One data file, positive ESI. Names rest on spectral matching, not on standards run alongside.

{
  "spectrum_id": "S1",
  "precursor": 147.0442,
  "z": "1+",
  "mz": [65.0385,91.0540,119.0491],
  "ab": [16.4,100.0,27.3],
  "annotation": ["C5H5+ loss of C4H2O2","C7H7+ loss of C2O2","C8H7O+ loss of CO"]
}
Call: The ion is C9H7O2+. Estimated probability 1.00. Retention 2.8 min.

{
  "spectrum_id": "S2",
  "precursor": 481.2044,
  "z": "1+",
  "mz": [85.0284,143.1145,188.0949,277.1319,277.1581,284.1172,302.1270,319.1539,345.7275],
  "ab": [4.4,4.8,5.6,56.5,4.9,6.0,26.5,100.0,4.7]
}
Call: Unassigned. Retention 2.5 min.

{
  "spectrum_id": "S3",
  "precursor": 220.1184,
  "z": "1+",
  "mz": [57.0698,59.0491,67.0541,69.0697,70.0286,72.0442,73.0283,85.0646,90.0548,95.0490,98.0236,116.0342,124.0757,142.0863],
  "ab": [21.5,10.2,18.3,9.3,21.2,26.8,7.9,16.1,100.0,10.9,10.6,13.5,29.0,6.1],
  "annotation": ["C4H9+","C3H7O+","C5H7+","C5H9+","C3H4NO+","C3H6NO+","C3H5O2+","C5H9O+","C3H8NO2+","C6H7O+","C4H4NO2+","C4H6NO3+ (piece *C(=O)NCCC(=O)O)","C7H10NO+ loss of C2H8O4","C7H12NO2+ loss of C2H6O3"]
}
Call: [M+H]+ of pantothenic acid (C9H17NO5); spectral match. CC(C)(CO)C(O)C(=O)NCCC(=O)O. (Organic oxygen compounds > Organooxygen compounds). Retention 2.2 min.

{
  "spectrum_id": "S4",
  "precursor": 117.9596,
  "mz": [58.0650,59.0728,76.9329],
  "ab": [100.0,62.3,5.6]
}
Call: Unknown. Retention 2.5 min.

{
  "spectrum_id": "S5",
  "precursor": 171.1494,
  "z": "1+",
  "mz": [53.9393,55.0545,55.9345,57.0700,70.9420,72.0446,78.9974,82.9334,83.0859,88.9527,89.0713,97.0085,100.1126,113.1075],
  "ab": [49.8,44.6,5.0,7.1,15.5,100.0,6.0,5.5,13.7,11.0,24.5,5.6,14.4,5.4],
  "annotation": ["","C4H7+","","C4H9+","","C3H6NO+ loss of C6H13N","","","C6H11+ loss of C3H8N2O","","C3H9N2O+ loss of C6H10","","C6H14N+ loss of C3H5NO","C6H13N2+ loss of C3H6O"]
}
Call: C9H19N2O+; most likely C9H18N2O as [M+H]+. No structure assigned. Estimated probability 0.98. Retention 1.9 min.
Possible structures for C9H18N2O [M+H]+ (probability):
- 3-Cyclohexyl-1,1-dimethylurea, CN(C)C(=O)NC1CCCCC1: 31%
- none of these: 69%

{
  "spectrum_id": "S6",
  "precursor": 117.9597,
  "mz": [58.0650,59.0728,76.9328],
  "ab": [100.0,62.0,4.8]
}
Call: Not annotated. Retention 2.7 min.

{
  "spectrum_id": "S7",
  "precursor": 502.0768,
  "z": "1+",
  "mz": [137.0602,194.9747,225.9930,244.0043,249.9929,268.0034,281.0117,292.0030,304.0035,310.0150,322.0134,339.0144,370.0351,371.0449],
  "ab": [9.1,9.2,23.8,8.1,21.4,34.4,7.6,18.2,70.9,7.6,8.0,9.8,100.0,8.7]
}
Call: Not annotated. Retention 2.6 min.

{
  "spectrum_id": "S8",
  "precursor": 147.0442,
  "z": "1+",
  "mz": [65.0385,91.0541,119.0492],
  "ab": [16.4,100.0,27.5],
  "annotation": ["C5H5+ loss of C4H2O2","C7H7+ loss of C2O2","C8H7O+ loss of CO"]
}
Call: The ion is C9H7O2+. Estimated probability 1.00. Retention 2.5 min.

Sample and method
Sample origin: Piper
Acquired on: Orbitrap ID-X
Preparation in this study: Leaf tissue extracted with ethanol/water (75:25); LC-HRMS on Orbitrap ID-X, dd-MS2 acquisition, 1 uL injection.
Material: leaf
Method: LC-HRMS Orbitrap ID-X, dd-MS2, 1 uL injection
Extract: ethanol/water 75:25
Study: Piper Plants LC-HRMS Screening
Tags: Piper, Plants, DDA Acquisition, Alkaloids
